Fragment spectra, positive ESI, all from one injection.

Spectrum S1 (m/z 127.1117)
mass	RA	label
53.9392	10
55.9348	6
57.0702	100	C4H9+
64.9759	4
67.9206	3
69.8994	23
71.0492	36	C4H7O+
71.9296	14
72.9372	6
79.0541	4
81.0699	18	C6H9+
85.0649	58	C5H9O+
110.0466	7
116.9663	10
127.1116	25	precursor
Call: The ion is C8H15O+.
Chance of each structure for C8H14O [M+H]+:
6-Methyl-2-hepten-4-one, CC=CC(=O)CC(C)C 9%
2-Octen-4-one, CC=CC(=O)CCCC 8%
other 83%

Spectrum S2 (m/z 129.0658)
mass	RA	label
55.9346	1
56.0498	2
69.9447	1
83.0603	100	C4H7N2+
84.0444	2
114.9718	2
129.0656	14	precursor
Call: The ion is C5H9N2O2+. Class: Carboxylic acids and derivatives.
Chance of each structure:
Glutamine, NC(=O)CCC(N)C(=O)O as [M+H-H2O]+ 30%
2-Amino-4-cyanobutanoic acid, N#CCCC(N)C(=O)O as [M+H]+ 17%
5-amino-3,4-dihydro-2H-pyrrole-2-carboxylic acid, NC1=NC(C(=O)O)CC1 as [M+H]+ 6%
other 47%

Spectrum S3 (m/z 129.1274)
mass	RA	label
55.0543	94	C4H7+
59.0493	37	C3H7O+
69.0699	100	C5H9+
102.0546	9
Call: C8H17O+; most likely C8H16O as [M+H]+. No structure assigned. Class: Organooxygen compounds.
Chance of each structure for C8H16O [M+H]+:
1-Octen-3-ol, C=CC(O)CCCCC 23%
2-Octanone, CCCCCCC(C)=O 7%
5-Methylheptan-2-one, CCC(C)CCC(C)=O 4%
other 66%

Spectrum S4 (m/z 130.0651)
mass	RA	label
57.0703	1
69.9800	2
71.9294	2
89.9398	2
95.0489	1
97.0074	1
103.0542	10	C8H7+
105.0446	1
107.9507	2
125.9609	1
128.0494	1
130.0651	100	precursor
Call: The ion is C9H8N+.

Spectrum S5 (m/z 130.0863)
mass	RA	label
70.0155	3
71.9294	6
72.9371	1
84.0444	17	C4H6NO+
84.0807	100	C5H10N+
89.9398	9
97.0073	3
107.9503	5
125.9612	4
130.0862	15	precursor
Call: C6H12NO2+; most likely C6H11NO2 as [M+H]+. No structure assigned. Class: Carboxylic acids and derivatives.
Chance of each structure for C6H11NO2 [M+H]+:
Pipecolic acid, O=C(O)C1CCCCN1 49%
N-Methyl-L-proline, CN1CCCC1C(=O)O 4%
other 47%

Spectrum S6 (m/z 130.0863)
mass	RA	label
69.9538	1
70.0653	1
71.9291	6
84.0444	5	C4H6NO+
84.0807	100	C5H10N+
89.9397	5
90.0989	1
107.9500	3
118.0958	1
130.0860	7	precursor
Call: C6H12NO2+; most likely C6H11NO2 as [M+H]+. No structure assigned.
Chance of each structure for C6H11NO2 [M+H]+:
Pipecolic acid, O=C(O)C1CCCCN1 48%
N-Methyl-L-proline, CN1CCCC1C(=O)O 4%
other 48%

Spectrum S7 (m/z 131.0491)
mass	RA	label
69.9377	6
71.9295	5
89.9398	10
95.0488	1
103.0542	100	C8H7+
107.9505	3
125.9611	3
Call: Cinnamic acid, C9H8O2, [M+H-H2O]+, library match (level 2). SMILES O=C(O)C=Cc1ccccc1. Class: Phenylpropanoids and polyketides > Cinnamic acids and derivatives.

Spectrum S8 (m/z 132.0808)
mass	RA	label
70.0449	6
90.9034	8
91.0546	2
100.9341	1
105.0701	19	C8H9+
115.0543	19	C9H7+
117.0577	44	C8H7N+•
132.0811	100	precursor
Call: The ion is C9H10N+. Class: Indoles and derivatives.
